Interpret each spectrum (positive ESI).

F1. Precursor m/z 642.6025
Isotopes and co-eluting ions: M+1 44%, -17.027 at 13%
341.304		100 C21H41O3+
607.565		39 C39H75O4+ (H2O + NH3 lost)
71.085		26 C5H11+
57.070		24 C4H9+
85.101		19 C6H13+
95.085		17 C7H11+
97.101		13 C7H13+
81.070		11 C6H9+
83.085		8 C6H11+
109.101		7 C8H13+
267.268		7 C18H35O+
67.054		6 C5H7+
69.070		6 C5H9+
123.117		6 C9H15+
Assignment: Head-group and chain ions give diacylglycerol: DG 18:0_18:0, C39H76O5, [M+NH4]+. The spectrum gives chain length, not branching or attachment site. Retention 15.7 min.

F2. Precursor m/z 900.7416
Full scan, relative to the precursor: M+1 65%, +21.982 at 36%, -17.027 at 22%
184.073		100 C5H15NO4P+
86.096		12 C5H12N+
683.443		6
236.037		6
273.067		5 C15H14O3P+
103.868		5
356.359		5
84.100		5
63.081		4
Assignment: Fragments are those of a phosphatidylcholine. Mass fits PC 44:1, C52H102NO8P, as [M+H]+. Retention 17.1 min.

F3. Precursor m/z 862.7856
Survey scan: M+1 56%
563.502		100 C36H67O4+
95.085		56 C7H11+
81.070		48 C6H9+
83.085		41 C6H11+
577.515		40 C37H69O4+
109.101		37 C8H13+
589.517		34 C38H69O4+
121.101		32 C9H13+
591.536		32 C38H71O4+
71.085		31 C5H11+
135.116		30 C10H15+
97.101		30 C7H13+
67.054		29 C5H7+
603.533		29 C39H71O4+
123.117		24 C9H15+
69.070		24 C5H9+
85.101		17 C6H13+
91.997		15 CH2NO4+
Assignment: [M+NH4]+ of TG 51:2, C54H100O6 (rule-based lipid annotation). Retention 16.2 min.

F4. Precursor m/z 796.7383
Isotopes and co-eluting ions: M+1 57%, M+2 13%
523.470		100 C33H63O4+
551.503		52 C35H67O4+
95.085		43 C7H11+
71.085		39 C5H11+
57.070		37 C4H9+
83.085		20 C6H11+
109.101		20 C8H13+
85.101		20 C6H13+
81.070		19 C6H9+
67.054		13 C5H7+
69.069		11 C5H9+
239.237		11 C16H31O+
495.444		11
97.101		10 C7H13+
123.117		9 C9H15+
481.406		8
137.132		8 C10H17+
106.020		7
Assignment: triacylglycerol; TG 46:0; C49H94O6; [M+NH4]+. Retention 16.4 min.

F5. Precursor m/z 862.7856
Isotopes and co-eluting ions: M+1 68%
563.501		100 C36H67O4+
95.085		59 C7H11+
109.101		49 C8H13+
81.070		48 C6H9+
591.534		40 C38H71O4+
97.101		34 C7H13+
121.101		30 C9H13+
83.085		30 C6H11+
67.054		30 C5H7+
135.117		28 C10H15+
589.517		25 C38H69O4+
69.070		25 C5H9+
71.085		25 C5H11+
575.499		25
603.531		25 C39H71O4+
339.288		22 C21H39O3+
577.515		21
184.074		21
Assignment: triacylglycerol; TG 51:2; C54H100O6; [M+NH4]+. Retention 15.7 min.

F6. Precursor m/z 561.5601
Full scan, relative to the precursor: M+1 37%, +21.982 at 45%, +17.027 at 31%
69.070		100 C5H9+
97.101		78 C7H13+
219.210		62 C16H27+
81.070		61 C6H9+
57.070		54 C4H9+
83.085		53 C6H11+
71.085		52 C5H11+
95.085		51 C7H11+
135.117		43 C10H15+
55.054		40 C4H7+
57.913		29
Assignment: Ion formula probably C38H73O2+. Confidence 0.76. Retention 16.0 min.

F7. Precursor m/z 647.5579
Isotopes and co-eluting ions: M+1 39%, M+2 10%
647.557		100 C39H76NaO5+ (precursor)
341.306		2 C21H41O3+
479.705		2
138.159		1
89.000		1
Assignment: Ion formula probably C39H76NaO5+. Retention 15.7 min.

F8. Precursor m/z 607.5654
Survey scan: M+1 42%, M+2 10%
57.070		100 C4H9+
71.085		89 C5H11+
607.564		86 C39H75O4+ (precursor)
95.085		70 C7H11+
85.101		55 C6H13+
81.070		44 C6H9+
109.101		41 C8H13+
83.085		32 C6H11+
97.101		30 C7H13+
67.054		26 C5H7+
123.117		21 C9H15+
69.070		15 C5H9+
111.117		15 C8H15+
267.267		12 C18H35O+
55.054		10 C4H7+
137.132		8 C10H17+
113.132		5 C8H17+
151.148		4 C11H19+
Assignment: Ion formula C39H75O4+; adduct and structure open. Likely class: Glycerolipids. Confidence 1.00. Retention 15.7 min.

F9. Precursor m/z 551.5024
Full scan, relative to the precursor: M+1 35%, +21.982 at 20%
57.070		100 C4H9+
551.502		94 C35H67O4+ (precursor)
71.085		93 C5H11+
95.085		86 C7H11+
83.085		75 C6H11+
85.101		59 C6H13+
81.070		50 C6H9+
109.102		45 C8H13+
239.237		29 C16H31O+
69.070		28 C5H9+
67.054		26 C5H7+
97.101		21 C7H13+
123.117		19 C9H15+
355.234		18
426.045		18
88.896		15
Assignment: Ion formula C35H67O4+; adduct and structure open. Likely class: Glycerolipids. Confidence 1.00. Retention 16.2 min.

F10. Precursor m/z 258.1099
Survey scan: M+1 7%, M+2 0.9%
104.107		100 C5H14NO+
258.109		17 C8H21NO6P+ (precursor)
125.000		9 C2H6O4P+
184.073		9 C5H15NO4P+ (C3H6O2 lost)
86.096		7 C5H12N+
Assignment: Glycero-3-phosphocholine, C8H20NO6P, [M+H]+, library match (level 2). SMILES C[N+](C)(C)CCOP(=O)([O-])OCC(O)CO. Class: Lipids and lipid-like molecules / Glycerophospholipids. Retention 20.4 min.

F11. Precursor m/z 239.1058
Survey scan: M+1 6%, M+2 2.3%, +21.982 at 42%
239.106		100 C8H19N2O4S+ (precursor)
131.118		11 C6H15N2O+
88.076		3 C4H10NO+
225.043		2
123.080		2 C8H11O+
89.060		2 C4H9O2+
152.037		2 C4H10NO3S+ (C4H9NO lost)
227.022		1
112.099		1
223.784		1
143.118		1 C7H15N2O+ (CH4O3S lost)
80.948		1
69.070		1 C5H9+
67.054		1 C5H7+
57.070		1 C4H9+
84.081		1 C5H10N+
85.101		1 C6H13+
104.086		1
Assignment: [M+H]+ of C8H18N2O4S: 4-(2-Hydroxyethyl)-1-piperazineethanesulfonic acid, O=S(=O)(O)CCN1CCN(CCO)CC1. Likely class: Diazinanes. Confidence 0.96. Retention 16.0 min.
Candidates for C8H18N2O4S [M+H]+, with the chance of each: 4-(2-Hydroxyethyl)-1-piperazineethanesulfonic acid, O=S(=O)(O)CCN1CCN(CCO)CC1 96%; none of these 4%

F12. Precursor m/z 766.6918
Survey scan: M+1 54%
521.456		100 C33H61O4+
495.441		84 C31H59O4+
95.085		82 C7H11+
57.070		70 C4H9+
493.422		57 C31H57O4+
81.070		57 C6H9+
69.070		52 C5H9+
285.242		50 C17H33O3+
109.101		47 C8H13+
85.101		46 C6H13+
523.466		40
71.085		39 C5H11+
91.992		37
211.206		36 C14H27O+
135.116		36 C10H15+
121.101		34 C9H13+
605.244		29
83.085		29 C6H11+
Assignment: Level 3: TG 44:1 | C47H88O6 | [M+NH4]+. Only the total of carbons and double bonds is known. Retention 16.1 min.

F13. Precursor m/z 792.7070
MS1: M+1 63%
521.453		100 C33H61O4+
121.101		63 C9H13+
95.085		53 C7H11+
607.555		53
57.070		49 C4H9+
97.101		43 C7H13+
81.070		39 C6H9+
109.101		38 C8H13+
83.085		37 C6H11+
69.070		37 C5H9+
770.965		33
781.877		32
285.242		32 C17H33O3+
71.085		31 C5H11+
578.929		28
679.821		27
79.941		26
104.849		25
Assignment: Ion formula C49H94NO6+; adduct and structure open. Likely class: Glycerolipids. Confidence 1.00. Retention 17.0 min.

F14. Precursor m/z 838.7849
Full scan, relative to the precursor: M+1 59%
565.516		100 C36H69O4+
551.500		97 C35H67O4+
95.085		63 C7H11+
109.101		49 C8H13+
81.070		42 C6H9+
85.101		38 C6H13+
537.483		34
71.086		33 C5H11+
570.389		32
91.992		32
674.790		31
699.059		29
579.538		27
115.872		26
298.825		26
69.070		25 C5H9+
272.828		25
310.112		25
Assignment: [M+NH4]+ of TG 49:0, C52H100O6 (rule-based lipid annotation). Retention 17.1 min.

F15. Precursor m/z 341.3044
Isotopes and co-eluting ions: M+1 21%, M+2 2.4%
341.304		100 C21H41O3+ (precursor)
57.070		61 C4H9+
71.085		55 C5H11+
85.101		35 C6H13+
95.085		26 C7H11+
81.070		17 C6H9+
57.034		16 C3H5O+
97.101		15 C7H13+
299.061		15
109.101		15 C8H13+
83.085		10 C6H11+
69.070		8 C5H9+
67.054		8 C5H7+
283.069		8
209.078		6
111.117		5 C8H15+
91.999		5
123.117		4 C9H15+
Assignment: Ion formula C21H41O3+; adduct and structure open. Likely class: Glycerolipids. Possibly formed in the source. Confidence 1.00. Retention 15.7 min.

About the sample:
Organism or sample type: Homo sapiens
MS platform: Thermo Q Exactive Orbitrap
Preparation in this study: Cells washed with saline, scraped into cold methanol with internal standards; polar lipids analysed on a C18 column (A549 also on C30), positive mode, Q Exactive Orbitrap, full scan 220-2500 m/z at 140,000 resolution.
Method: reversed phase C18, positive mode
Material: lung cancer cells
Genotype: wild type
Time: 24 hours
Strain: A549
Study: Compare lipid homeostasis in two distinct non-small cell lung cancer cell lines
